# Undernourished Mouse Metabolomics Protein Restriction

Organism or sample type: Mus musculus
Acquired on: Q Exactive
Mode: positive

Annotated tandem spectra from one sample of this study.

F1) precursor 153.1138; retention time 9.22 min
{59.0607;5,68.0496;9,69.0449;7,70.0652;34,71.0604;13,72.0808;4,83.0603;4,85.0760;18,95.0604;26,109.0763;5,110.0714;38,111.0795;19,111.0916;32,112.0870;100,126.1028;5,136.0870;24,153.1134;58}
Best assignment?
The ion is C7H13N4+.
Peak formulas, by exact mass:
  153.1134: precursor
  136.0870: C7H10N3+
  126.1028: C6H12N3+
  112.0870: C5H10N3+
  111.0916: C6H11N2+
  110.0714: C5H8N3+
  109.0763: C6H9N2+
  95.0604: C5H7N2+
  85.0760: C4H9N2+
  71.0604: C3H7N2+
  70.0652: C4H8N+
  69.0449: C3H5N2+
  68.0496: C4H6N+
  59.0607: C2H7N2+

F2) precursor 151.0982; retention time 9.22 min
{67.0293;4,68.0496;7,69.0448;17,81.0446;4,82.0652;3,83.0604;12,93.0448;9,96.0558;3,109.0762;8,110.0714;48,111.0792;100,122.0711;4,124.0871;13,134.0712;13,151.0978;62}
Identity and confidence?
The ion is C7H11N4+.
Peak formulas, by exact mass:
  151.0978: precursor
  134.0712: C7H8N3+
  124.0871: C6H10N3+
  110.0714: C5H8N3+
  109.0762: C6H9N2+
  93.0448: C5H5N2+
  83.0604: C4H7N2+
  81.0446: C4H5N2+
  69.0448: C3H5N2+
  68.0496: C4H6N+
  67.0293: C3H3N2+

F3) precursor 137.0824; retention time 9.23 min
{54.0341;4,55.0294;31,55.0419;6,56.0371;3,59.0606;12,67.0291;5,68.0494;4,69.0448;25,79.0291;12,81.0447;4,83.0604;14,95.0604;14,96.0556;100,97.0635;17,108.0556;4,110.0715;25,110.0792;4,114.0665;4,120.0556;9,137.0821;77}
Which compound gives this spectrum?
The ion is C6H9N4+.
Peak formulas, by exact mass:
  137.0821: precursor
  120.0556: C6H6N3+
  110.0715: C5H8N3+
  108.0556: C5H6N3+
  96.0556: C4H6N3+
  95.0604: C5H7N2+
  83.0604: C4H7N2+
  81.0447: C4H5N2+
  79.0291: C4H3N2+
  69.0448: C3H5N2+
  68.0494: C4H6N+
  67.0291: C3H3N2+
  59.0606: C2H7N2+
  55.0294: C2H3N2+
  54.0341: C3H4N+

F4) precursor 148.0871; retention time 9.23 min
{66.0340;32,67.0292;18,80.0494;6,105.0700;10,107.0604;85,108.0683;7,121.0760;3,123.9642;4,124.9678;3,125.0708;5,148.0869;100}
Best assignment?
The ion is C8H10N3+.
Peak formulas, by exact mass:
  148.0869: precursor
  107.0604: C6H7N2+
  80.0494: C5H6N+
  67.0292: C3H3N2+
  66.0340: C4H4N+

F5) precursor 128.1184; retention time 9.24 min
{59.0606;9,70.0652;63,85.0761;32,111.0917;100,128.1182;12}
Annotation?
The ion is C6H14N3+.
Peak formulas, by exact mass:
  128.1182: precursor
  111.0917: C6H11N2+
  85.0761: C4H9N2+
  70.0652: C4H8N+
  59.0606: C2H7N2+
Chance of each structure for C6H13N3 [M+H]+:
  2-(2-methyl-4,5-dihydroimidazol-1-yl)ethanamine, CC1=NCCN1CCN: 0.10
  other: 0.90

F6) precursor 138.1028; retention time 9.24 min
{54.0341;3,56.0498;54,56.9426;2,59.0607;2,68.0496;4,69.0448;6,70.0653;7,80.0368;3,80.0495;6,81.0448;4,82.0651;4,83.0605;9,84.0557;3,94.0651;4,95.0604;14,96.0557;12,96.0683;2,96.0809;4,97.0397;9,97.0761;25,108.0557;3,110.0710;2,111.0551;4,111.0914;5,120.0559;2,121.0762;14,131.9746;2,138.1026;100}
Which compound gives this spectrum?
The ion is C7H12N3+.
Peak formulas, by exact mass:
  138.1026: precursor
  121.0762: C7H9N2+
  111.0914: C6H11N2+
  108.0557: C5H6N3+
  97.0761: C5H9N2+
  96.0809: C6H10N+
  96.0557: C4H6N3+
  95.0604: C5H7N2+
  94.0651: C6H8N+
  84.0557: C3H6N3+
  83.0605: C4H7N2+
  82.0651: C5H8N+
  81.0448: C4H5N2+
  80.0495: C5H6N+
  70.0653: C4H8N+
  69.0448: C3H5N2+
  68.0496: C4H6N+
  56.0498: C3H6N+
  54.0341: C3H4N+

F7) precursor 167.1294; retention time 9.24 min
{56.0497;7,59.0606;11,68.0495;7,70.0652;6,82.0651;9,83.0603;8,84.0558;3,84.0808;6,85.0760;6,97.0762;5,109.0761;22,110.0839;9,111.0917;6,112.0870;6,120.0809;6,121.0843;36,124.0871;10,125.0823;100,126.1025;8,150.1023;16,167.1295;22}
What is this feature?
The ion is C8H15N4+.
Peak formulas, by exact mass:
  167.1295: precursor
  150.1023: C8H12N3+
  126.1025: C6H12N3+
  125.0823: C5H9N4+
  124.0871: C6H10N3+
  112.0870: C5H10N3+
  111.0917: C6H11N2+
  109.0761: C6H9N2+
  97.0762: C5H9N2+
  85.0760: C4H9N2+
  84.0808: C5H10N+
  83.0603: C4H7N2+
  82.0651: C5H8N+
  70.0652: C4H8N+
  68.0495: C4H6N+
  59.0606: C2H7N2+
  56.0497: C3H6N+

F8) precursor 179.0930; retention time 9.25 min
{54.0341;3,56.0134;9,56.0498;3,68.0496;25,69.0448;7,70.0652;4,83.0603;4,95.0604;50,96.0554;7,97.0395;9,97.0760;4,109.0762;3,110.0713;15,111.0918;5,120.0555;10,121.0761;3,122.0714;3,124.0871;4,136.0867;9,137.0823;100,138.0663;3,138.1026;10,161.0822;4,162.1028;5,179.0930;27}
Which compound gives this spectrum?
The ion is C8H11N4O+.
Peak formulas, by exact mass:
  179.0930: precursor
  161.0822: C8H9N4+
  137.0823: C6H9N4+
  136.0867: C7H10N3+
  124.0871: C6H10N3+
  120.0555: C6H6N3+
  111.0918: C6H11N2+
  110.0713: C5H8N3+
  97.0760: C5H9N2+
  97.0395: C4H5N2O+
  96.0554: C4H6N3+
  95.0604: C5H7N2+
  83.0603: C4H7N2+
  69.0448: C3H5N2+
  68.0496: C4H6N+
  56.0134: C2H2NO+

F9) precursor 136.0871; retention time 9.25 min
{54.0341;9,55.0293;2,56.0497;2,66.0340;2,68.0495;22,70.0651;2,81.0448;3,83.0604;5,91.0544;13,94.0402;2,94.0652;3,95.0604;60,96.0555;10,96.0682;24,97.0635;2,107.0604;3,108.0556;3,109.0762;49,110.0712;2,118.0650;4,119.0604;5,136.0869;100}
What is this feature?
The ion is C7H10N3+.
Peak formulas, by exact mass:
  136.0869: precursor
  119.0604: C7H7N2+
  110.0712: C5H8N3+
  109.0762: C6H9N2+
  108.0556: C5H6N3+
  107.0604: C6H7N2+
  96.0555: C4H6N3+
  95.0604: C5H7N2+
  94.0652: C6H8N+
  83.0604: C4H7N2+
  81.0448: C4H5N2+
  68.0495: C4H6N+
  55.0293: C2H3N2+
  54.0341: C3H4N+

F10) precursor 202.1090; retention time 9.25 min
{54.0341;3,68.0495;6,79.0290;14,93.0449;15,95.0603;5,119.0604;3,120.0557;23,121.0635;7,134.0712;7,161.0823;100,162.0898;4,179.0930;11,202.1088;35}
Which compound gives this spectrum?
The ion is C10H12N5+.
Peak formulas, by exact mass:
  202.1088: precursor
  161.0823: C8H9N4+
  134.0712: C7H8N3+
  120.0557: C6H6N3+
  95.0603: C5H7N2+
  93.0449: C5H5N2+
  79.0290: C4H3N2+
  68.0495: C4H6N+

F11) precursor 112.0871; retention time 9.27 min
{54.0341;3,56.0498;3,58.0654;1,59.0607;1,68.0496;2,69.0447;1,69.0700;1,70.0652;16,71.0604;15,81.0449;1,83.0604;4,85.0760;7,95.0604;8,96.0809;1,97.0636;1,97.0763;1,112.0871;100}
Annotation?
The ion is C5H10N3+.
Peak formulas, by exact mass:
  112.0871: precursor
  95.0604: C5H7N2+
  85.0760: C4H9N2+
  83.0604: C4H7N2+
  81.0449: C4H5N2+
  71.0604: C3H7N2+
  70.0652: C4H8N+
  69.0447: C3H5N2+
  68.0496: C4H6N+
  59.0607: C2H7N2+
  58.0654: C3H8N+
  56.0498: C3H6N+
  54.0341: C3H4N+

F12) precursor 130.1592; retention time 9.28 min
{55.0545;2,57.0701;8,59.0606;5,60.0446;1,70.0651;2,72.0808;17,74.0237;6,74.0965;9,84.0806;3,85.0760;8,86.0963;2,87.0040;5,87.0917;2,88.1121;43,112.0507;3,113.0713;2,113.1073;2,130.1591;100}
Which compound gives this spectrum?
The ion is C8H20N+. Likely class: Organonitrogen compounds.
Peak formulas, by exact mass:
  130.1591: precursor
  88.1121: C5H14N+
  86.0963: C5H12N+
  74.0965: C4H12N+
  72.0808: C4H10N+
  57.0701: C4H9+
  55.0545: C4H7+

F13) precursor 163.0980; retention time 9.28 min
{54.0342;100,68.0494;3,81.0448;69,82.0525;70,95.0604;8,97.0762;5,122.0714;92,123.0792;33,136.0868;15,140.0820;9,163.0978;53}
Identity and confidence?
The ion is C8H11N4+.
Peak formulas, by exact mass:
  163.0978: precursor
  136.0868: C7H10N3+
  123.0792: C6H9N3+•
  122.0714: C6H8N3+
  97.0762: C5H9N2+
  95.0604: C5H7N2+
  81.0448: C4H5N2+
  54.0342: C3H4N+

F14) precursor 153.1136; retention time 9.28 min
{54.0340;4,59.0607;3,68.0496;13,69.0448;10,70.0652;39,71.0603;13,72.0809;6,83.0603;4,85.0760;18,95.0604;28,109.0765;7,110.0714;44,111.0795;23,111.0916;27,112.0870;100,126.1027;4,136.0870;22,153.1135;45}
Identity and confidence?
The ion is C7H13N4+.
Peak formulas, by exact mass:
  153.1135: precursor
  136.0870: C7H10N3+
  126.1027: C6H12N3+
  112.0870: C5H10N3+
  111.0916: C6H11N2+
  110.0714: C5H8N3+
  109.0765: C6H9N2+
  95.0604: C5H7N2+
  85.0760: C4H9N2+
  72.0809: C4H10N+
  71.0603: C3H7N2+
  70.0652: C4H8N+
  69.0448: C3H5N2+
  68.0496: C4H6N+

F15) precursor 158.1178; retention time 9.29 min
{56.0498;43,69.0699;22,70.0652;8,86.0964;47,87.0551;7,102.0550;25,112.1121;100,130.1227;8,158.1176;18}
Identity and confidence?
Ion C8H16NO2+, likely [M+H]+ of C8H15NO2; structure open. Likely class: Carboxylic acids and derivatives.
Peak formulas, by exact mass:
  158.1176: precursor
  130.1227: C7H16NO+
  112.1121: C7H14N+
  102.0550: C4H8NO2+
  86.0964: C5H12N+
  70.0652: C4H8N+
  69.0699: C5H9+
  56.0498: C3H6N+
Chance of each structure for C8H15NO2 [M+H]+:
  2-(ethenylamino)-4-methylpentanoic acid, C=CNC(CC(C)C)C(=O)O: 0.13
  2-methyl-4-(2-methylpropyl)-1,3-oxazolidin-5-one, CC(C)CC1NC(C)OC1=O: 0.04
  other: 0.83

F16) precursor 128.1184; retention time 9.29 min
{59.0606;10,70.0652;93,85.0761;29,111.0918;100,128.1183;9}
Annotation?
The ion is C6H14N3+.
Peak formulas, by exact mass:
  128.1183: precursor
  111.0918: C6H11N2+
  85.0761: C4H9N2+
  70.0652: C4H8N+
  59.0606: C2H7N2+
Chance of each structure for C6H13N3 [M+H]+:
  2-(2-methyl-4,5-dihydroimidazol-1-yl)ethanamine, CC1=NCCN1CCN: 0.10
  other: 0.90

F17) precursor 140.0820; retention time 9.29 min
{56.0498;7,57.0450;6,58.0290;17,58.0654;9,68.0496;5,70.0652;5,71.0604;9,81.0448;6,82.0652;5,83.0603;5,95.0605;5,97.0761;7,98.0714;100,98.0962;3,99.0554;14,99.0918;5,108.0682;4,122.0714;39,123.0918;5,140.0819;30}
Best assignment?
Ion C6H10N3O+, likely [M+H]+ of C6H9N3O; structure open.
Peak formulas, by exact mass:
  140.0819: precursor
  122.0714: C6H8N3+
  99.0554: C4H7N2O+
  98.0714: C4H8N3+
  97.0761: C5H9N2+
  95.0605: C5H7N2+
  83.0603: C4H7N2+
  82.0652: C5H8N+
  81.0448: C4H5N2+
  71.0604: C3H7N2+
  70.0652: C4H8N+
  68.0496: C4H6N+
  58.0654: C3H8N+
  58.0290: C2H4NO+
  57.0450: C2H5N2+
  56.0498: C3H6N+

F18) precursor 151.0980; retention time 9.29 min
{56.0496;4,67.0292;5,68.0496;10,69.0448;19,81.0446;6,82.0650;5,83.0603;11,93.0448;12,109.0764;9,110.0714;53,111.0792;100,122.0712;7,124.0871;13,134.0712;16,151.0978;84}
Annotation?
The ion is C7H11N4+.
Peak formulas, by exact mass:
  151.0978: precursor
  134.0712: C7H8N3+
  124.0871: C6H10N3+
  122.0712: C6H8N3+
  110.0714: C5H8N3+
  109.0764: C6H9N2+
  93.0448: C5H5N2+
  83.0603: C4H7N2+
  82.0650: C5H8N+
  81.0446: C4H5N2+
  69.0448: C3H5N2+
  68.0496: C4H6N+
  67.0292: C3H3N2+

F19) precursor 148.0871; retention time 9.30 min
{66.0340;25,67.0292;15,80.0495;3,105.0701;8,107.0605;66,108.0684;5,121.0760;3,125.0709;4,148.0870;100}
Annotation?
The ion is C8H10N3+.
Peak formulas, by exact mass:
  148.0870: precursor
  121.0760: C7H9N2+
  107.0605: C6H7N2+
  80.0495: C5H6N+
  67.0292: C3H3N2+
  66.0340: C4H4N+

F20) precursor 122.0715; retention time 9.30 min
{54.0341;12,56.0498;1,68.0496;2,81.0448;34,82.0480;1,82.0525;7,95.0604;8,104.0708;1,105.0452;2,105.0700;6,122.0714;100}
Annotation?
The ion is C6H8N3+.
Peak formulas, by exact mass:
  122.0714: precursor
  105.0452: C6H5N2+
  95.0604: C5H7N2+
  81.0448: C4H5N2+
  68.0496: C4H6N+
  54.0341: C3H4N+

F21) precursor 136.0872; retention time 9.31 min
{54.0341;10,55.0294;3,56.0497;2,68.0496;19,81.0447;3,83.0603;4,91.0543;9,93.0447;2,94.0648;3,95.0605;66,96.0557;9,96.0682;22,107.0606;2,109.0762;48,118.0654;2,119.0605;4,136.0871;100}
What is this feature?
The ion is C7H10N3+.
Peak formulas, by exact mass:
  136.0871: precursor
  119.0605: C7H7N2+
  109.0762: C6H9N2+
  96.0557: C4H6N3+
  95.0605: C5H7N2+
  94.0648: C6H8N+
  83.0603: C4H7N2+
  81.0447: C4H5N2+
  68.0496: C4H6N+
  55.0294: C2H3N2+
  54.0341: C3H4N+

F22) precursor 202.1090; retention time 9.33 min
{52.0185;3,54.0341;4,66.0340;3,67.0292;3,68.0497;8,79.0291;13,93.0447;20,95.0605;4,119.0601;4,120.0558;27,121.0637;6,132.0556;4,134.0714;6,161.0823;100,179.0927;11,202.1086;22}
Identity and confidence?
The ion is C10H12N5+.
Peak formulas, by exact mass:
  202.1086: precursor
  161.0823: C8H9N4+
  134.0714: C7H8N3+
  132.0556: C7H6N3+
  120.0558: C6H6N3+
  95.0605: C5H7N2+
  93.0447: C5H5N2+
  79.0291: C4H3N2+
  68.0497: C4H6N+
